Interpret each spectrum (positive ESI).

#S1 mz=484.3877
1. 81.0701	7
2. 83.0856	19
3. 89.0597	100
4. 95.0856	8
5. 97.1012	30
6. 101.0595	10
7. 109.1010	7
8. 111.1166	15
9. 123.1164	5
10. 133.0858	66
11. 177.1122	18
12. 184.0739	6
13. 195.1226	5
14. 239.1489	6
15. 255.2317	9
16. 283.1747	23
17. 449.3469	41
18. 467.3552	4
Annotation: C24H54NO8+; most likely C24H50O8 as [M+NH4]+. No structure assigned. RT = 4.1 min.
Peaks: 449.3469 C24H49O7+ (loss of H2O + NH3) | 283.1747 C12H27O7+ | 255.2317 C16H31O2+ | 239.1489 C10H23O6+ | 195.1226 C8H19O5+ | 123.1164 C9H15+ | 111.1166 C8H15+ | 109.1010 C8H13+ | 101.0595 C5H9O2+ | 97.1012 C7H13+ | 95.0856 C7H11+ | 89.0597 C4H9O2+ | 83.0856 C6H11+ | 81.0701 C6H9+
Ranked candidates for C24H50O8 [M+NH4]+: CCCCCCCCCCC(O)COCCOCCOCCOCCOCCOCCO: 0.48 | OCCCCCCCCCCCCOCCOCCOCCOCCOCCOCCO: 0.04 | not listed: 0.48

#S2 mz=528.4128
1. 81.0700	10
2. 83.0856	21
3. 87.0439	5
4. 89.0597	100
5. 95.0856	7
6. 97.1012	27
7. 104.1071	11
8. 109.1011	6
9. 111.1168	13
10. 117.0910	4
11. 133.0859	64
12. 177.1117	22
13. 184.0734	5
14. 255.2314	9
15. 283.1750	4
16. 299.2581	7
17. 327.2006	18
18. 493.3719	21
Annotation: C26H58NO9+; most likely C26H54O9 as [M+NH4]+. No structure assigned. RT = 4.1 min.
Peaks: 493.3719 C26H53O8+ (loss of H2O + NH3) | 327.2006 C14H31O8+ | 283.1750 C12H27O7+ | 255.2314 C16H31O2+ | 117.0910 C6H13O2+ | 111.1168 C8H15+ | 109.1011 C8H13+ | 97.1012 C7H13+ | 95.0856 C7H11+ | 89.0597 C4H9O2+ | 87.0439 C4H7O2+ | 83.0856 C6H11+ | 81.0700 C6H9+
Ranked candidates for C26H54O9 [M+NH4]+: CCCCCCCCCCC(O)COCCOCCOCCOCCOCCOCCOCCO: 0.15 | OCCCCCCCCCCCCOCCOCCOCCOCCOCCOCCOCCO (in silico): 0.05 | CCCCCCCCCCCC(O)OCCOCCOCCOCCOCCOCCOCCO (in silico): 0.03 | not listed: 0.77

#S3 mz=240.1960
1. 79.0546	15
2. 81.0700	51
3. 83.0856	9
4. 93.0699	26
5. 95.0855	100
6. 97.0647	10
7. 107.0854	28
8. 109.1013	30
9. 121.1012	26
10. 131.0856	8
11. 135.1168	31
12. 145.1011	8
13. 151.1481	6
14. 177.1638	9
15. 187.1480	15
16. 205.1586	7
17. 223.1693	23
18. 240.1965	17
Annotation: Ion formula C14H26NO2+; adduct and structure open. RT = 4.1 min.
Peaks: 240.1965 C14H26NO2+ (precursor) | 223.1693 C14H23O2+ (loss of NH3) | 205.1586 C14H21O+ (loss of H2O + NH3) | 187.1480 C14H19+ (loss of 2 H2O + NH3) | 177.1638 C13H21+ (loss of CH5NO2) | 151.1481 C11H19+ (loss of C3H7NO2) | 145.1011 C11H13+ (loss of C3H13NO2) | 135.1168 C10H15+ | 131.0856 C10H11+ | 121.1012 C9H13+ | 109.1013 C8H13+ | 107.0854 C8H11+ | 97.0647 C6H9O+ | 95.0855 C7H11+ | 93.0699 C7H9+ | 83.0856 C6H11+ | 81.0700 C6H9+ | 79.0546 C6H7+

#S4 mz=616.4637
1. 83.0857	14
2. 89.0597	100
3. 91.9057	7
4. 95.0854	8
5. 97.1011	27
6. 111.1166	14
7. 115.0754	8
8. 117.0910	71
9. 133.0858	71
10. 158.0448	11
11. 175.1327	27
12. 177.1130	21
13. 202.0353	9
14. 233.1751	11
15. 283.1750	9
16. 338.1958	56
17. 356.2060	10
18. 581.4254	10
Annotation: Ion formula C30H66NO11+; adduct and structure open. RT = 4.1 min.
Peaks: 581.4254 C30H61O10+ (loss of H2O + NH3) | 338.1958 C18H28NO5+ | 283.1750 C12H27O7+ | 233.1751 C12H25O4+ | 202.0353 C7H8NO6+ | 175.1327 C9H19O3+ | 158.0448 C6H8NO4+ | 117.0910 C6H13O2+ | 115.0754 C6H11O2+ | 111.1166 C8H15+ | 97.1011 C7H13+ | 95.0854 C7H11+ | 89.0597 C4H9O2+ | 83.0857 C6H11+

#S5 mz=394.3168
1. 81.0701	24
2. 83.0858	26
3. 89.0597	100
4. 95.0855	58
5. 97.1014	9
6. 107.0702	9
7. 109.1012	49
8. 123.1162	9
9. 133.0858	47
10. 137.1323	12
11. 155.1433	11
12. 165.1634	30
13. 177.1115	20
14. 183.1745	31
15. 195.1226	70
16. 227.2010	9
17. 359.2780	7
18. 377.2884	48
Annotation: C20H44NO6+; most likely C20H40O6 as [M+NH4]+. No structure assigned. RT = 4.2 min.
Peaks: 377.2884 C20H41O6+ (loss of NH3) | 359.2780 C20H39O5+ (loss of H2O + NH3) | 195.1226 C8H19O5+ | 183.1745 C12H23O+ | 165.1634 C12H21+ | 155.1433 C10H19O+ | 137.1323 C10H17+ | 123.1162 C9H15+ | 109.1012 C8H13+ | 107.0702 C4H11O3+ | 97.1014 C7H13+ | 95.0855 C7H11+ | 89.0597 C4H9O2+ | 83.0858 C6H11+ | 81.0701 C6H9+

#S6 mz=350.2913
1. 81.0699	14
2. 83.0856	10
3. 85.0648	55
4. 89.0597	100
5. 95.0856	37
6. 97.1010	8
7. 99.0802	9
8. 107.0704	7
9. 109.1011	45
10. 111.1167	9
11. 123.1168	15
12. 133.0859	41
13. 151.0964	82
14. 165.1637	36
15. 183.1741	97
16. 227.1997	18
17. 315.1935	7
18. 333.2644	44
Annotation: C18H40NO5+; most likely C18H36O5 as [M+NH4]+. No structure assigned. RT = 4.2 min.
Peaks: 333.2644 C18H37O5+ (loss of NH3) | 183.1741 C12H23O+ | 165.1637 C12H21+ | 151.0964 C6H15O4+ | 123.1168 C9H15+ | 111.1167 C8H15+ | 109.1011 C8H13+ | 107.0704 C4H11O3+ | 99.0802 C6H11O+ | 97.1010 C7H13+ | 95.0856 C7H11+ | 85.0648 C5H9O+ | 83.0856 C6H11+ | 81.0699 C6H9+

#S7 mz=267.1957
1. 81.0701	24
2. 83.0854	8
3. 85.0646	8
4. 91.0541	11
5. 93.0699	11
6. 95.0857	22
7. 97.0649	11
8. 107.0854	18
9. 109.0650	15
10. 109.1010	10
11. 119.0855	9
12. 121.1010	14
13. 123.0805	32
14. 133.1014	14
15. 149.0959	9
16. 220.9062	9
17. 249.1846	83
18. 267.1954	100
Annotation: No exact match. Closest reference: FA 18:2;O3 ([M+H-2H2O]+ 293.2111), shifted by -26.0157 (-C2H2). 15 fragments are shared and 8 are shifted. That gives C16H27O3+. The link is tentative. RT = 4.2 min.
Peaks: 267.1954 C16H27O3+ (precursor) | 249.1846 C16H25O2+ (loss of H2O) | 149.0959 C10H13O+ | 123.0805 C8H11O+ | 121.1010 C9H13+ | 119.0855 C9H11+ | 109.1010 C8H13+ | 109.0650 C7H9O+ | 107.0854 C8H11+ | 97.0649 C6H9O+ | 95.0857 C7H11+ | 93.0699 C7H9+ | 91.0541 C7H7+ | 83.0854 C6H11+ | 81.0701 C6H9+

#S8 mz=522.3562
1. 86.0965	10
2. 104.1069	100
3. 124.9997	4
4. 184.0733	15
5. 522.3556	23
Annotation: Ion formula C26H53NO7P+; adduct and structure open. Likely class: Glycerophospholipids. RT = 4.2 min.
Peaks: 522.3556 C26H53NO7P+ (precursor) | 184.0733 C5H15NO4P+ | 104.1069 C5H14NO+ | 86.0965 C5H12N+

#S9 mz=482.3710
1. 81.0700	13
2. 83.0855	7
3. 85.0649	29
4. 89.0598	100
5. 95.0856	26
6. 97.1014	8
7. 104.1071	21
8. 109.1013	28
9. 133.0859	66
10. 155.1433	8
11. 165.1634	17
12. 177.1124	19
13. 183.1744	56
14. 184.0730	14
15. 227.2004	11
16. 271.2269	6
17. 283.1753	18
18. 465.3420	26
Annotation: Ion formula C24H52NO8+; adduct and structure open. RT = 4.2 min.
Peaks: 465.3420 C24H49O8+ (loss of NH3) | 283.1753 C12H27O7+ | 227.2004 C14H27O2+ | 184.0730 C9H12O4+• | 183.1744 C12H23O+ | 165.1634 C12H21+ | 155.1433 C10H19O+ | 109.1013 C8H13+ | 97.1014 C7H13+ | 95.0856 C7H11+ | 89.0598 C4H9O2+ | 85.0649 C5H9O+ | 83.0855 C6H11+ | 81.0700 C6H9+

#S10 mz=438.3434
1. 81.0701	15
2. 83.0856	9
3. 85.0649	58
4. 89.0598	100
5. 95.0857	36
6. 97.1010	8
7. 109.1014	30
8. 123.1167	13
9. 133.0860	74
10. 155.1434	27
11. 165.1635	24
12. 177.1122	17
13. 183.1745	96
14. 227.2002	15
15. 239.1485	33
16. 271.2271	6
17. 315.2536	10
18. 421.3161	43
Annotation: C22H48NO7+; most likely C22H44O7 as [M+NH4]+. No structure assigned. RT = 4.2 min.
Peaks: 421.3161 C22H45O7+ (loss of NH3) | 239.1485 C10H23O6+ | 227.2002 C14H27O2+ | 183.1745 C12H23O+ | 165.1635 C12H21+ | 155.1434 C10H19O+ | 123.1167 C9H15+ | 109.1014 C8H13+ | 97.1010 C7H13+ | 95.0857 C7H11+ | 89.0598 C4H9O2+ | 85.0649 C5H9O+ | 83.0856 C6H11+ | 81.0701 C6H9+

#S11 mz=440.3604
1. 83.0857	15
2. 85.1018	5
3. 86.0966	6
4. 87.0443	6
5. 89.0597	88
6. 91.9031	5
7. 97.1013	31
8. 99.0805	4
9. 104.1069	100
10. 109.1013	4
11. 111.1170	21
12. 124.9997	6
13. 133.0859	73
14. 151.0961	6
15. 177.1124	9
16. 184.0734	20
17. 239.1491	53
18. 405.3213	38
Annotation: Ion formula C22H50NO7+; adduct and structure open. RT = 4.3 min.
Peaks: 405.3213 C22H45O6+ (loss of H2O + NH3) | 239.1491 C10H23O6+ | 151.0961 C6H15O4+ | 111.1170 C8H15+ | 109.1013 C8H13+ | 99.0805 C6H11O+ | 97.1013 C7H13+ | 89.0597 C4H9O2+ | 87.0443 C4H7O2+ | 85.1018 C6H13+ | 83.0857 C6H11+

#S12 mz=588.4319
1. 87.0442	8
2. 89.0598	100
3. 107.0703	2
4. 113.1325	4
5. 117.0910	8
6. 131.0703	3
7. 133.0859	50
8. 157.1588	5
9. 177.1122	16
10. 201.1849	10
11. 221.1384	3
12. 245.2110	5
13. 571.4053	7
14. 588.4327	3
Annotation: C28H62NO11+; most likely C28H58O11 as [M+NH4]+. No structure assigned. RT = 4.4 min.
Peaks: 588.4327 C28H62NO11+ (precursor) | 571.4053 C28H59O11+ (loss of NH3) | 245.2110 C14H29O3+ | 201.1849 C12H25O2+ | 157.1588 C10H21O+ | 117.0910 C6H13O2+ | 89.0598 C4H9O2+ | 87.0442 C4H7O2+
Ranked candidates for C28H58O11 [M+NH4]+: CCCCCCCCOCCOCCOCCOCCOCCOCCOCCOCCOCCOCCO: 0.35 | CCCCC(CC)COCCOCCOCCOCCOCCOCCOCCOCCOCCOCCO: 0.07 | not listed: 0.58

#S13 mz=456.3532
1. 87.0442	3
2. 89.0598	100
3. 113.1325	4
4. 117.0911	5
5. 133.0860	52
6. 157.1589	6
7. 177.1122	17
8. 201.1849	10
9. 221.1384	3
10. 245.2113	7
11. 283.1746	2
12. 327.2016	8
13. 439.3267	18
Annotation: C22H50NO8+; most likely C22H46O8 as [M+NH4]+. No structure assigned. RT = 4.4 min.
Peaks: 439.3267 C22H47O8+ (loss of NH3) | 327.2016 C14H31O8+ | 245.2113 C14H29O3+ | 201.1849 C12H25O2+ | 157.1589 C10H21O+ | 117.0911 C6H13O2+ | 113.1325 C8H17+ | 89.0598 C4H9O2+
Ranked candidates for C22H46O8 [M+NH4]+: CCCCCCCCOCCOCCOCCOCCOCCOCCOCCO: 0.50 | CCCCC(CC)COCCOCCOCCOCCOCCOCCOCCO: 0.07 | not listed: 0.43

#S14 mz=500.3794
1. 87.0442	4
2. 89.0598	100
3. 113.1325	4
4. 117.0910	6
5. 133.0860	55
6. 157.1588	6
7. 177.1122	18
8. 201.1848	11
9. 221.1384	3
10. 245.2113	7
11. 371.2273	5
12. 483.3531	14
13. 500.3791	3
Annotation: C24H54NO9+; most likely C24H50O9 as [M+NH4]+. No structure assigned. RT = 4.4 min.
Peaks: 500.3791 C24H54NO9+ (precursor) | 483.3531 C24H51O9+ (loss of NH3) | 371.2273 C16H35O9+ | 245.2113 C14H29O3+ | 201.1848 C12H25O2+ | 157.1588 C10H21O+ | 117.0910 C6H13O2+ | 113.1325 C8H17+ | 89.0598 C4H9O2+ | 87.0442 C4H7O2+
Ranked candidates for C24H50O9 [M+NH4]+: CCCCCCCCOCCOCCOCCOCCOCCOCCOCCOCCO: 0.47 | CCCCC(CC)COCCOCCOCCOCCOCCOCCOCCOCCO: 0.05 | not listed: 0.48

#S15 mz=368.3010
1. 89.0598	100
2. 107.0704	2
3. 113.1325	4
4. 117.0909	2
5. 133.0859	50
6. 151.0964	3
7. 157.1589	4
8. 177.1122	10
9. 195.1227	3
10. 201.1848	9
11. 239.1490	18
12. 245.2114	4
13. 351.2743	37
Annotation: C18H42NO6+; most likely C18H38O6 as [M+NH4]+. No structure assigned. Likely class: Organooxygen compounds. RT = 4.4 min.
Peaks: 351.2743 C18H39O6+ (loss of NH3) | 239.1490 C10H23O6+ | 201.1848 C12H25O2+ | 157.1589 C10H21O+ | 89.0598 C4H9O2+
Ranked candidates for C18H38O6 [M+NH4]+: 3,6,9,12,15-Pentaoxatricosan-1-ol, CCCCCCCCOCCOCCOCCOCCOCCO: 0.29 | CCC(C)CCCCOCCOCCOCCOCCOCCO: 0.11 | not listed: 0.60

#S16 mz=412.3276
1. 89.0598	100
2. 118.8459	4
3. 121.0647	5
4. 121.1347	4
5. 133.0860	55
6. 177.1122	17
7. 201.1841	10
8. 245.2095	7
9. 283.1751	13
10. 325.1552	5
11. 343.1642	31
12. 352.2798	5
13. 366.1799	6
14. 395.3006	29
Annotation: C20H46NO7+; most likely C20H42O7 as [M+NH4]+. No structure assigned. RT = 4.4 min.
Peaks: 395.3006 C20H43O7+ (loss of NH3) | 283.1751 C12H27O7+ | 201.1841 C12H25O2+ | 121.0647 C8H9O+ | 89.0598 C4H9O2+
Ranked candidates for C20H42O7 [M+NH4]+: CCCCCCCCOCCOCCOCCOCCOCCOCCO: 0.50 | not listed: 0.50

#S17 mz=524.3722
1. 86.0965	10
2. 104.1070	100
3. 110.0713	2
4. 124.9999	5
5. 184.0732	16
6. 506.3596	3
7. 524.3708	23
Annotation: Ion formula C26H55NO7P+; adduct and structure open. RT = 4.4 min.
Peaks: 524.3708 C26H55NO7P+ (precursor) | 184.0732 C5H15NO4P+ | 124.9999 C2H6O4P+ | 104.1070 C5H14NO+ | 86.0965 C5H12N+

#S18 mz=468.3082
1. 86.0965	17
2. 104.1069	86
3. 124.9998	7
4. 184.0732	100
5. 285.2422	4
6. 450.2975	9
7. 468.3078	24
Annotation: [M+H]+ of LPC 14:0, C22H46NO7P (rule-based lipid annotation). RT = 4.4 min.
Peaks: 468.3078 C22H47NO7P+ (precursor) | 450.2975 C22H45NO6P+ (loss of H2O) | 184.0732 C5H15NO4P+ | 124.9998 C2H6O4P+ | 104.1069 C5H14NO+ | 86.0965 C5H12N+

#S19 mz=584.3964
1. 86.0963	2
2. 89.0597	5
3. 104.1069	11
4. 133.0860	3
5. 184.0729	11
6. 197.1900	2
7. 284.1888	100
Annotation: No confident match or formula. RT = 4.5 min

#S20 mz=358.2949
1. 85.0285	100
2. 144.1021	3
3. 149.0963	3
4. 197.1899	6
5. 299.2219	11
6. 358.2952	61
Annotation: Lipid: CAR 13:0 (C20H39NO4, [M+H]+). RT = 4.5 min.
Peaks: 358.2952 C20H40NO4+ (precursor) | 299.2219 C17H31O4+ (loss of C3H9N) | 197.1899 C13H25O+ | 85.0285 C4H5O2+

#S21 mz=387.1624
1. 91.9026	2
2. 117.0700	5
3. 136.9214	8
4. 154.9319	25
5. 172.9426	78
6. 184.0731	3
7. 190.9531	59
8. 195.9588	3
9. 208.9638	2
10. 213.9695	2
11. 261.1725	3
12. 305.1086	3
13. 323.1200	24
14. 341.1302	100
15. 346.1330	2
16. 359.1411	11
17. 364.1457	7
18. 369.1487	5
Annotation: Unknown. RT = 4.5 min

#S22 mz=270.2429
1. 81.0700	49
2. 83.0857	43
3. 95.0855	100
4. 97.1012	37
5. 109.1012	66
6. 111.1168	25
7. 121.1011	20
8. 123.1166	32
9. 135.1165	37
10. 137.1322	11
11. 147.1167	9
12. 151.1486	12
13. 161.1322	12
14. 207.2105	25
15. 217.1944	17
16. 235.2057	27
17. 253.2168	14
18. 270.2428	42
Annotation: Ion formula C16H32NO2+; adduct and structure open. RT = 4.5 min.
Peaks: 270.2428 C16H32NO2+ (precursor) | 253.2168 C16H29O2+ (loss of NH3) | 235.2057 C16H27O+ (loss of H2O + NH3) | 217.1944 C16H25+ (loss of 2 H2O + NH3) | 207.2105 C15H27+ (loss of CH5NO2) | 151.1486 C11H19+ | 147.1167 C11H15+ | 137.1322 C10H17+ | 135.1165 C10H15+ | 123.1166 C9H15+ | 121.1011 C9H13+ | 111.1168 C8H15+ | 109.1012 C8H13+ | 97.1012 C7H13+ | 95.0855 C7H11+ | 83.0857 C6H11+ | 81.0700 C6H9+

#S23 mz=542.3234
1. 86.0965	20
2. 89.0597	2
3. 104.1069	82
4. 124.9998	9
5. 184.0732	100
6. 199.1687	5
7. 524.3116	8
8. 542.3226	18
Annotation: Fragments are those of a lysophosphatidylcholine. Mass fits LPC 20:5, C28H48NO7P, as [M+H]+. RT = 4.5 min.
Peaks: 542.3226 C28H49NO7P+ (precursor) | 524.3116 C28H47NO6P+ (loss of H2O) | 199.1687 C12H23O2+ | 184.0732 C5H15NO4P+ | 124.9998 C2H6O4P+ | 104.1069 C5H14NO+ | 86.0965 C5H12N+

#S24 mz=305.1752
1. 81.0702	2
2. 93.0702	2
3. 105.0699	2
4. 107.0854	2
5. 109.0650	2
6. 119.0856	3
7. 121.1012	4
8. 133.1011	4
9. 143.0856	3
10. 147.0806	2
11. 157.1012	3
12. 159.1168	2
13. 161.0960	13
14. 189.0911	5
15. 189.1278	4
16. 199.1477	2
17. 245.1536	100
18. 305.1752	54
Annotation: C18H25O4+; most likely C18H24O4 as [M+H]+. No structure assigned. RT = 4.6 min.
Peaks: 305.1752 C18H25O4+ (precursor) | 245.1536 C16H21O2+ (loss of C2H4O2) | 189.1278 C13H17O+ | 189.0911 C12H13O2+ | 161.0960 C11H13O+ | 121.1012 C9H13+

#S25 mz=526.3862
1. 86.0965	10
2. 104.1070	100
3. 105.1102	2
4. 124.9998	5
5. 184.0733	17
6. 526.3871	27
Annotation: Ion formula C26H57NO7P+; adduct and structure open. Likely class: Glycerophospholipids. RT = 4.6 min.
Peaks: 526.3871 C26H57NO7P+ (precursor) | 184.0733 C5H15NO4P+ | 124.9998 C2H6O4P+ | 104.1070 C5H14NO+ | 86.0965 C5H12N+

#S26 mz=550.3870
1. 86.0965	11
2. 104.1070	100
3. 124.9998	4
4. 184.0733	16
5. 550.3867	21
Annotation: Ion formula C28H57NO7P+; adduct and structure open. Likely class: Glycerophospholipids. RT = 4.6 min.
Peaks: 550.3867 C28H57NO7P+ (precursor) | 184.0733 C5H15NO4P+ | 124.9998 C2H6O4P+ | 104.1070 C5H14NO+ | 86.0965 C5H12N+

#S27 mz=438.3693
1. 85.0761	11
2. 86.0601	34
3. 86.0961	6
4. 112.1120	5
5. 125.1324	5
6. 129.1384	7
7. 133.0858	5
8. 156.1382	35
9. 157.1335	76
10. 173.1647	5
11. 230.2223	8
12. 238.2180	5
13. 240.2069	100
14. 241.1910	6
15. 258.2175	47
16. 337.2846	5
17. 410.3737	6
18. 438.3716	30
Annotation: C25H48N3O3+; most likely C25H47N3O3 as [M+H]+. No structure assigned. RT = 4.6 min.
Peaks: 438.3716 C25H48N3O3+ (precursor) | 410.3737 C24H48N3O2+ (loss of CO) | 337.2846 C20H37N2O2+ | 258.2175 C13H28N3O2+ | 241.1910 C13H25N2O2+ | 240.2069 C13H26N3O+ | 230.2223 C12H28N3O+ | 173.1647 C9H21N2O+ | 157.1335 C8H17N2O+ | 156.1382 C9H18NO+ | 129.1384 C7H17N2+ | 125.1324 C9H17+ | 112.1120 C7H14N+ | 86.0961 C5H12N+ | 86.0601 C4H8NO+ | 85.0761 C4H9N2+

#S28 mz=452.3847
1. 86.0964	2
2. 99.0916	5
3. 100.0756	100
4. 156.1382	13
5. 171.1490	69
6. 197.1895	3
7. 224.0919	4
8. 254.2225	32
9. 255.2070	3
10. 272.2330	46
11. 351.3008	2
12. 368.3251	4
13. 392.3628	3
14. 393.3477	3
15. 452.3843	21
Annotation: Ion formula C26H50N3O3+; adduct and structure open. RT = 4.6 min.
Peaks: 452.3843 C26H50N3O3+ (precursor) | 272.2330 C14H30N3O2+ | 254.2225 C14H28N3O+ | 171.1490 C9H19N2O+ | 156.1382 C9H18NO+ | 100.0756 C5H10NO+ | 99.0916 C5H11N2+

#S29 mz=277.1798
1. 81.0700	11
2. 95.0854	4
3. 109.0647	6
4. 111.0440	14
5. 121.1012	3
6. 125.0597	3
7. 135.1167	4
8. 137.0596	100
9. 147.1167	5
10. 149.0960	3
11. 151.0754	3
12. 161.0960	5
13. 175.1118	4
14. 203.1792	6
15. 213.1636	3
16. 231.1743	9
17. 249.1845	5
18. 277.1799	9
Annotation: Ion formula C17H25O3+; adduct and structure open. RT = 4.6 min.
Peaks: 277.1799 C17H25O3+ (precursor) | 249.1845 C16H25O2+ (loss of CO) | 231.1743 C16H23O+ (loss of CH2O2) | 203.1792 C15H23+ (loss of C2H2O3) | 175.1118 C12H15O+ | 161.0960 C11H13O+ | 147.1167 C11H15+ | 137.0596 C8H9O2+ | 135.1167 C10H15+ | 111.0440 C6H7O2+ | 109.0647 C7H9O+ | 81.0700 C6H9+

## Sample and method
Sample origin: Tunicata
Acquired on: Q Exactive
Preparation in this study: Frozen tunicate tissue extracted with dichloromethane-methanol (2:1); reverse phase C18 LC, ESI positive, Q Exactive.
Study design: Didemnid tunicates were collected around Algoa Bay, extracted for untargeted LC-MS/MS. The data were used for feature-based molecular networking and GNPS ion identity networking to explore natural products across tunicate species and sites.
Sample metadata: method: C18 reverse phase, ESI positive, Q Exactive; extract: dichloromethane-methanol (2:1); strain: Didemnum sp - Orange; material: tunicate tissue
Title: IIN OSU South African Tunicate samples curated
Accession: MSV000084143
